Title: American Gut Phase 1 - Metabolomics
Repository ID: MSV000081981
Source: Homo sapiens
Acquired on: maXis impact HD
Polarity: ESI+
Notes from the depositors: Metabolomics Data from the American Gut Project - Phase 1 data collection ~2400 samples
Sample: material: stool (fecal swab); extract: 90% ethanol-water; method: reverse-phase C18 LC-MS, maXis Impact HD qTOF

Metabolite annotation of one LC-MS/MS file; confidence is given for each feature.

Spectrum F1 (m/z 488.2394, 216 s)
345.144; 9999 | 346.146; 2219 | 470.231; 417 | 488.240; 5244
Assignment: Composition C25H34N3O7+; not identified further. Confidence 0.96.
Peaks:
488.240 C25H34N3O7+ precursor
345.144 C18H21N2O5+

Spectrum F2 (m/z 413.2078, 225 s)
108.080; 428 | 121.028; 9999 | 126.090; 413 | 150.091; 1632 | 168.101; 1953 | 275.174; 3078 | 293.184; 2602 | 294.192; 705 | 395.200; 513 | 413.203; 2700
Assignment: Composition C23H29N2O5+; not identified further. Confidence 0.97.
Peaks:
413.203 C23H29N2O5+ precursor
293.184 C16H25N2O3+
275.174 C16H23N2O2+
168.101 C9H14NO2+
150.091 C9H12NO+
121.028 C7H5O2+
108.080 C7H10N+

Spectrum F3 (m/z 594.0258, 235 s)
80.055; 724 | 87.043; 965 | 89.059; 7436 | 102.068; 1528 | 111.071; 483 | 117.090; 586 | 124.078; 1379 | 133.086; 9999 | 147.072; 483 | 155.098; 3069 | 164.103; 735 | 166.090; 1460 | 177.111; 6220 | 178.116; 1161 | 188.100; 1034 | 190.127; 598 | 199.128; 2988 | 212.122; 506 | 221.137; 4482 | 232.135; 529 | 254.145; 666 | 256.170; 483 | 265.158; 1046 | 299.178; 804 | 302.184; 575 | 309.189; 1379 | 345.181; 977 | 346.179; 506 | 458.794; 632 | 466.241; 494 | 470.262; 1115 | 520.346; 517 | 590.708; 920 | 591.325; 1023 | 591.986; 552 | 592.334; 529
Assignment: Unknown.

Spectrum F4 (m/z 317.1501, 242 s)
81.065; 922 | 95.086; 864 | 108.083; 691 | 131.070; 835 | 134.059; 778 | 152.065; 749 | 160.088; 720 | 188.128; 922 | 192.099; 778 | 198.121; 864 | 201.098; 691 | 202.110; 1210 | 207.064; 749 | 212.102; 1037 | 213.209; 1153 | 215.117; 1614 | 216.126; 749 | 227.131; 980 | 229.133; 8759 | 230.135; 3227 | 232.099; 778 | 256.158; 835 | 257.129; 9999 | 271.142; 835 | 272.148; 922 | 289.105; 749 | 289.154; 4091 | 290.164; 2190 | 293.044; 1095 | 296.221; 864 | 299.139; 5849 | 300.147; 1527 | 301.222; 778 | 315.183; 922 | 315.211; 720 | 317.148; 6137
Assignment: Ion C17H21N2O4+, likely [M+H]+ of C17H20N2O4; structure open. Confidence 0.87.
Peaks:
317.148 C17H21N2O4+ precursor
300.147 C17H20N2O3+•
299.139 C17H19N2O3+ (H2O lost)
289.154 C16H21N2O3+ (CO lost)
271.142 C16H19N2O2+ (CH2O2 lost)
257.129 C15H17N2O2+ (C2H4O2 lost)
229.133 C14H17N2O+ (C3H4O3 lost)
215.117 C13H15N2O+
207.064 C11H11O4+
202.110 C12H14N2O+•
134.059 C8H8NO+
131.070 C6H11O3+
95.086 C7H11+

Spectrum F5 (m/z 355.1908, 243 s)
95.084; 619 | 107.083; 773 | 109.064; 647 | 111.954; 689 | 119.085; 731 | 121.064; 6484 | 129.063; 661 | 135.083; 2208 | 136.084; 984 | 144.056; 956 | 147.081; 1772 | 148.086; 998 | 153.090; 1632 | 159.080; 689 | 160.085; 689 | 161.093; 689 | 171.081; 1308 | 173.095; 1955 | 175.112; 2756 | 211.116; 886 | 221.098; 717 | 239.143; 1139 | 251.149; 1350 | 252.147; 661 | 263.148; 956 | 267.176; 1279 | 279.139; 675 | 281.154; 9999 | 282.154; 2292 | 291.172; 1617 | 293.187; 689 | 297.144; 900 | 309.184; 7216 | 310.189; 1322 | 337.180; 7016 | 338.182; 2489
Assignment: Composition C22H27O4+; not identified further. Confidence 0.97.
Peaks:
337.180 C22H25O3+ (H2O lost)
309.184 C21H25O2+ (CH2O2 lost)
281.154 C19H21O2+ (C3H6O2 lost)
279.139 C19H19O2+ (C3H8O2 lost)
239.143 C17H19O+
175.112 C12H15O+
173.095 C12H13O+
171.081 C12H11O+
159.080 C11H11O+
153.090 C9H13O2+
147.081 C10H11O+
121.064 C8H9O+
119.085 C9H11+
109.064 C7H9O+

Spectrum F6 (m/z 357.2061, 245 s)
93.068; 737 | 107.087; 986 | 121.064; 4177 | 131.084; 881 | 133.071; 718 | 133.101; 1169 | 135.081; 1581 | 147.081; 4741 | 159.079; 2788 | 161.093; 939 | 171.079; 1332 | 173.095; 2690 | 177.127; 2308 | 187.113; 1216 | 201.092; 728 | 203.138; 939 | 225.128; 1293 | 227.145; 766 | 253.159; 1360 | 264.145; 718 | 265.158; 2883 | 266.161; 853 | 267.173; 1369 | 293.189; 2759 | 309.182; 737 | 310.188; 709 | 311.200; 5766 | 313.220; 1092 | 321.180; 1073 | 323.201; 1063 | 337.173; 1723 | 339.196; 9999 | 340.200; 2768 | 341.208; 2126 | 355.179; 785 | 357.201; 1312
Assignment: Ion C22H29O4+, likely [M+H]+ of C22H28O4; structure open. Class: Steroids and steroid derivatives. Confidence 0.93.
Peaks:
357.201 C22H29O4+ precursor
339.196 C22H27O3+ (H2O lost)
311.200 C21H27O2+ (CH2O2 lost)
293.189 C21H25O+ (CH2O2 + H2O lost)
267.173 C19H23O+ (C3H6O3 lost)
265.158 C19H21O+ (C3H8O3 lost)
253.159 C18H21O+
225.128 C16H17O+
177.127 C12H17O+
171.079 C12H11O+
147.081 C10H11O+
133.101 C10H13+
121.064 C8H9O+
Structure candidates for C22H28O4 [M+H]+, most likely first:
CC(C(=O)O)C1CCC2C3CCC4=CC(=O)C=CC4(C)C3C(=O)CC12C (8%)
CC1CC2C3CCC4=CC(=O)C=CC4(C)C3CCC2(C)C1C(=O)C(=O)O (5%)
CC(C(=O)O)C1CCC2C3CCC4=CC(=O)C=CC4(C)C3CC(=O)C12C (in silico) (5%)
CC1CC2C3CCC4=CC(=O)C=CC4(C)C34OC4CC2(C)C1C(=O)CO (4%)
none of these (78%)

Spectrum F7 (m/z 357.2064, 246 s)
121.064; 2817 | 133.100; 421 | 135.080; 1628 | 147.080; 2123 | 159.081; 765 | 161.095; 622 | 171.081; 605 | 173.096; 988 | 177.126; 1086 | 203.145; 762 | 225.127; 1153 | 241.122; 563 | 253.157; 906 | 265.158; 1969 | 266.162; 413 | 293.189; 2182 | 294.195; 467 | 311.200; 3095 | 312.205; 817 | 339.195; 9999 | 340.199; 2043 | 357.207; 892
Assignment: Composition C22H29O4+; not identified further. Class: Steroids and steroid derivatives. Confidence 1.00.
Peaks:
357.207 C22H29O4+ precursor
339.195 C22H27O3+ (H2O lost)
311.200 C21H27O2+ (CH2O2 lost)
293.189 C21H25O+ (CH2O2 + H2O lost)
265.158 C19H21O+ (C3H8O3 lost)
253.157 C18H21O+
241.122 C16H17O2+
225.127 C16H17O+
177.126 C12H17O+
173.096 C12H13O+
161.095 C11H13O+
159.081 C11H11O+
147.080 C10H11O+
135.080 C9H11O+
133.100 C10H13+
121.064 C8H9O+

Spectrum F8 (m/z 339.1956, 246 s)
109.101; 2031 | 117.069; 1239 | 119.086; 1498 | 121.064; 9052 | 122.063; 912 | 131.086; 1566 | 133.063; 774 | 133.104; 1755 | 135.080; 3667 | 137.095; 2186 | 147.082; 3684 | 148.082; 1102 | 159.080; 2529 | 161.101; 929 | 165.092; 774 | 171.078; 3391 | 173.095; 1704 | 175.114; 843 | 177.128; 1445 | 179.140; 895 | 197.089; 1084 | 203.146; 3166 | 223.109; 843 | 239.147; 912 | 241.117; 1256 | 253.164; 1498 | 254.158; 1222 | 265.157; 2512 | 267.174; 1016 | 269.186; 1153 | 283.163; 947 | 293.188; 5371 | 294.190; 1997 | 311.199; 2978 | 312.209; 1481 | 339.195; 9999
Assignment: Composition C22H27O3+; not identified further. Confidence 0.96.
Peaks:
339.195 C22H27O3+ precursor
311.199 C21H27O2+ (CO lost)
293.188 C21H25O+ (CH2O2 lost)
267.174 C19H23O+ (C3H4O2 lost)
265.157 C19H21O+ (C3H6O2 lost)
173.095 C12H13O+
165.092 C10H13O2+
159.080 C11H11O+
135.080 C9H11O+
131.086 C10H11+
121.064 C8H9O+
119.086 C9H11+
117.069 C9H9+
109.101 C8H13+
Structure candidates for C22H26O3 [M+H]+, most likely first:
CC12C=CC(=O)C=C1C=CC1C2CCC2(C)C1CCC21CCC(=O)O1 (20%)
CC12C=CC(=O)C=C1CCC1C2C=CC2(C)C1CCC21CCC(=O)O1 (6%)
C=C1CC2C3CCC4=CC(=O)C=CC4(C)C3=CCC2(C)C1(O)C(C)=O (5%)
none of these (69%)

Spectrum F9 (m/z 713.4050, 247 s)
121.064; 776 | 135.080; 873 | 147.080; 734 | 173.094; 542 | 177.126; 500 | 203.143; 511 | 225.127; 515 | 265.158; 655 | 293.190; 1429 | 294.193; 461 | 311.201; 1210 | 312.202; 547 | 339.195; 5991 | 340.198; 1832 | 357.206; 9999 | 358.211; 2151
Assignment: Composition C44H57O8+; not identified further. Class: Steroids and steroid derivatives. Confidence 0.94.
Peaks:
357.206 C22H29O4+
339.195 C22H27O3+
311.201 C21H27O2+
293.190 C21H25O+
265.158 C19H21O+
225.127 C16H17O+
203.143 C14H19O+
147.080 C10H11O+
135.080 C9H11O+
121.064 C8H9O+

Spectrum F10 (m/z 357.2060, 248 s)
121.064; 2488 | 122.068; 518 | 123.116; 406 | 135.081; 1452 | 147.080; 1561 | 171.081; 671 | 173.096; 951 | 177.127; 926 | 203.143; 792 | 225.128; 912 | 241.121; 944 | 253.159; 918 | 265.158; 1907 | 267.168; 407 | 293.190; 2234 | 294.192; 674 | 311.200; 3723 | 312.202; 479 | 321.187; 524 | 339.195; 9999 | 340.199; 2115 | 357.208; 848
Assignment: Composition C22H29O4+; not identified further. Class: Steroids and steroid derivatives. Confidence 1.00.
Peaks:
357.208 C22H29O4+ precursor
339.195 C22H27O3+ (H2O lost)
311.200 C21H27O2+ (CH2O2 lost)
293.190 C21H25O+ (CH2O2 + H2O lost)
265.158 C19H21O+ (C3H8O3 lost)
253.159 C18H21O+
241.121 C16H17O2+
225.128 C16H17O+
203.143 C14H19O+
177.127 C12H17O+
173.096 C12H13O+
171.081 C12H11O+
147.080 C10H11O+
135.081 C9H11O+
123.116 C9H15+
121.064 C8H9O+

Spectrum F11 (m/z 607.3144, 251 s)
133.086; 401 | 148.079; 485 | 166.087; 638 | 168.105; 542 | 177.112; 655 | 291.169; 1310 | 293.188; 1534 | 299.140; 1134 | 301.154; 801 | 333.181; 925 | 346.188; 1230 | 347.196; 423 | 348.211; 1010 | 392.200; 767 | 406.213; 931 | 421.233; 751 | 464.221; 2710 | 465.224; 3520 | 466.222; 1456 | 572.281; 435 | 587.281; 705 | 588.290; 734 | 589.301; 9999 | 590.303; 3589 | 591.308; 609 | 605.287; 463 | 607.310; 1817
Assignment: Ion C33H43N4O7+, likely [M+H]+ of C33H42N4O7; structure open. Class: Tetrapyrroles and derivatives. Confidence 0.96.
Peaks:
607.310 C33H43N4O7+ precursor
589.301 C33H41N4O6+ (H2O lost)
466.222 C27H32NO6+
465.224 C28H33O6+
464.221 C31H30NO3+
421.233 C22H33N2O6+
406.213 C24H28N3O3+
348.211 C15H30N3O6+
347.196 C19H27N2O4+
346.188 C19H26N2O4+•
333.181 C18H25N2O4+
301.154 C17H21N2O3+
299.140 C17H19N2O3+
291.169 C16H23N2O3+
166.087 C9H12NO2+

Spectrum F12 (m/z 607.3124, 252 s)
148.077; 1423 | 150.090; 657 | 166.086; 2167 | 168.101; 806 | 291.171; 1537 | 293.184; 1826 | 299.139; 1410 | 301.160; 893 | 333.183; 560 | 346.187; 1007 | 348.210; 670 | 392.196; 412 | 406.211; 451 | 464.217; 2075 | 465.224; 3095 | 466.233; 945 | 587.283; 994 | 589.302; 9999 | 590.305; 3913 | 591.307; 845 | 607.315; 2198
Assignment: Ion C33H43N4O7+, likely [M+H]+ of C33H42N4O7; structure open. Class: Tetrapyrroles and derivatives. Confidence 0.96.
Peaks:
607.315 C33H43N4O7+ precursor
589.302 C33H41N4O6+ (H2O lost)
466.233 C26H32N3O5+
465.224 C28H33O6+
464.217 C26H30N3O5+
406.211 C24H28N3O3+
392.196 C23H26N3O3+
348.210 C15H30N3O6+
346.187 C16H28NO7+
333.183 C23H25O2+
301.160 C22H21O+
299.139 C17H19N2O3+
293.184 C16H25N2O3+
291.171 C16H23N2O3+
168.101 C9H14NO2+
166.086 C9H12NO2+

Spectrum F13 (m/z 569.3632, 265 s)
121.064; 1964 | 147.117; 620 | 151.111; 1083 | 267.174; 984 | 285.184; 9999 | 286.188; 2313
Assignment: Composition C38H49O4+; not identified further. Class: Steroids and steroid derivatives. Confidence 0.97.
Peaks:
285.184 C19H25O2+
267.174 C19H23O+
151.111 C10H15O+
147.117 C11H15+
121.064 C8H9O+

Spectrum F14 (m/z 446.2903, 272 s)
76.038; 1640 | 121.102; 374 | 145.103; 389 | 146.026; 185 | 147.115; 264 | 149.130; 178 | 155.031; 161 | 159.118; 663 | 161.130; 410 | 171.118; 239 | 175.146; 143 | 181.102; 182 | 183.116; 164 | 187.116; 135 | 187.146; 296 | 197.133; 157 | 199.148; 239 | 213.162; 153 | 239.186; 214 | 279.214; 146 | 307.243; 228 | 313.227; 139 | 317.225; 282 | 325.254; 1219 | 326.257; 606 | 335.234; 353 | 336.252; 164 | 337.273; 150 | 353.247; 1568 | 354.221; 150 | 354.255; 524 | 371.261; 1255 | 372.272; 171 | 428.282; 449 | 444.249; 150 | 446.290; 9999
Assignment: Composition C26H40NO5+; not identified further. Class: Steroids and steroid derivatives. Confidence 0.94.
Peaks:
446.290 C26H40NO5+ precursor
354.255 C24H34O2+•
353.247 C24H33O2+ (C2H7NO3 lost)
337.273 C21H37O3+
336.252 C20H34NO3+
335.234 C24H31O+
325.254 C23H33O+
317.225 C24H29+
307.243 C23H31+
213.162 C16H21+
199.148 C15H19+
197.133 C15H17+
183.116 C14H15+
181.102 C14H13+
76.038 C2H6NO2+
Structure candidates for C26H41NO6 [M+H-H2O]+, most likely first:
7-oxo-glycodeoxycholate, CC(CCC(=O)NCC(=O)O)C1CCC2C3C(=O)CC4CC(O)CCC4(C)C3CC(O)C12C (19%)
none of these (81%)

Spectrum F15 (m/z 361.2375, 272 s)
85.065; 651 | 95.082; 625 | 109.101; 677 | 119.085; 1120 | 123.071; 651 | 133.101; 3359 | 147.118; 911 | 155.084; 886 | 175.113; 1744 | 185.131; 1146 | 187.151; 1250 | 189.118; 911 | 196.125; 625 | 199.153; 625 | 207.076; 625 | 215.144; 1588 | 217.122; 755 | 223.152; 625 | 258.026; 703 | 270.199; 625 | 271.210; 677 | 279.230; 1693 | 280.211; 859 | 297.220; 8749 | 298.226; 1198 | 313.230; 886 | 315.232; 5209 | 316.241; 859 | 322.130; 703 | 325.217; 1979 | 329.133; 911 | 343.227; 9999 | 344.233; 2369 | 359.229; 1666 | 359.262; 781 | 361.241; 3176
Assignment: Composition C22H33O4+; not identified further. Confidence 1.00.
Peaks:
343.227 C22H31O3+ (H2O lost)
325.217 C22H29O2+ (2 H2O lost)
315.232 C21H31O2+ (CH2O2 lost)
297.220 C21H29O+ (CH2O2 + H2O lost)
279.230 C18H31O2+ (C4H2O2 lost)
217.122 C14H17O2+
185.131 C14H17+
133.101 C10H13+
119.085 C9H11+
109.101 C8H13+
85.065 C5H9O+

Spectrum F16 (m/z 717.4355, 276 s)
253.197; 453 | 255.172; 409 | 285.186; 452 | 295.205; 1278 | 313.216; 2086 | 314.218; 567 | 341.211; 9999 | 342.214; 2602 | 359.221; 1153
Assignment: Composition C44H61O8+; not identified further. Class: Steroids and steroid derivatives. Confidence 0.96.
Peaks:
359.221 C22H31O4+
341.211 C22H29O3+
313.216 C21H29O2+
295.205 C21H27O+
285.186 C19H25O2+

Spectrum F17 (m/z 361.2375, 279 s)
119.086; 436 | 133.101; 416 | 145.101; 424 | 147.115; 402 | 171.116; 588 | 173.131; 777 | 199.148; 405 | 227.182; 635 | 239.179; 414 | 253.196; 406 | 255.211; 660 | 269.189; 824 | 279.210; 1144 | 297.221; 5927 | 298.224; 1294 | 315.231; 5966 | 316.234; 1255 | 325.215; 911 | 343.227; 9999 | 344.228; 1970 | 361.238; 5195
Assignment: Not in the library, but it fragments like a known compound (C=CC1(C)CC(O)C2(CCC3C(C)(C(=O)O)CCCC3(C)C2=O)C1) offset by +26.0157 = +C2H2. That gives C22H32O4 ([M+H]+). The scaffold is a hypothesis.
Peaks:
361.238 C22H33O4+ precursor
343.227 C22H31O3+ (H2O lost)
325.215 C22H29O2+ (2 H2O lost)
315.231 C21H31O2+ (CH2O2 lost)
297.221 C21H29O+ (CH2O2 + H2O lost)
279.210 C21H27+ (CH6O4 lost)
255.211 C19H27+
199.148 C15H19+
173.131 C13H17+
171.116 C13H15+
145.101 C11H13+
133.101 C10H13+
119.086 C9H11+

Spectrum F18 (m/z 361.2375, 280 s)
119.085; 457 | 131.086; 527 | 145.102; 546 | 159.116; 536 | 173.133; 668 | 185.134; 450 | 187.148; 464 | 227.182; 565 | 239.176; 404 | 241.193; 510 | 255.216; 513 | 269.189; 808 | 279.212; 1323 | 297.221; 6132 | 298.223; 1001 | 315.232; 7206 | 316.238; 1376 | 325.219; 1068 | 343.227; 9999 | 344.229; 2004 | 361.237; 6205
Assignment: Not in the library, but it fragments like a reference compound (C=CC1(C)CC(O)C2(CCC3C(C)(C(=O)O)CCCC3(C)C2=O)C1) offset by +26.0157 = +C2H2. Likely C22H32O4, observed as [M+H]+. Treat the relationship as a lead only.
Peaks:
361.237 C22H33O4+ precursor
343.227 C22H31O3+ (H2O lost)
315.232 C21H31O2+ (CH2O2 lost)
297.221 C21H29O+ (CH2O2 + H2O lost)
187.148 C14H19+
173.133 C13H17+
159.116 C12H15+
131.086 C10H11+
119.085 C9H11+
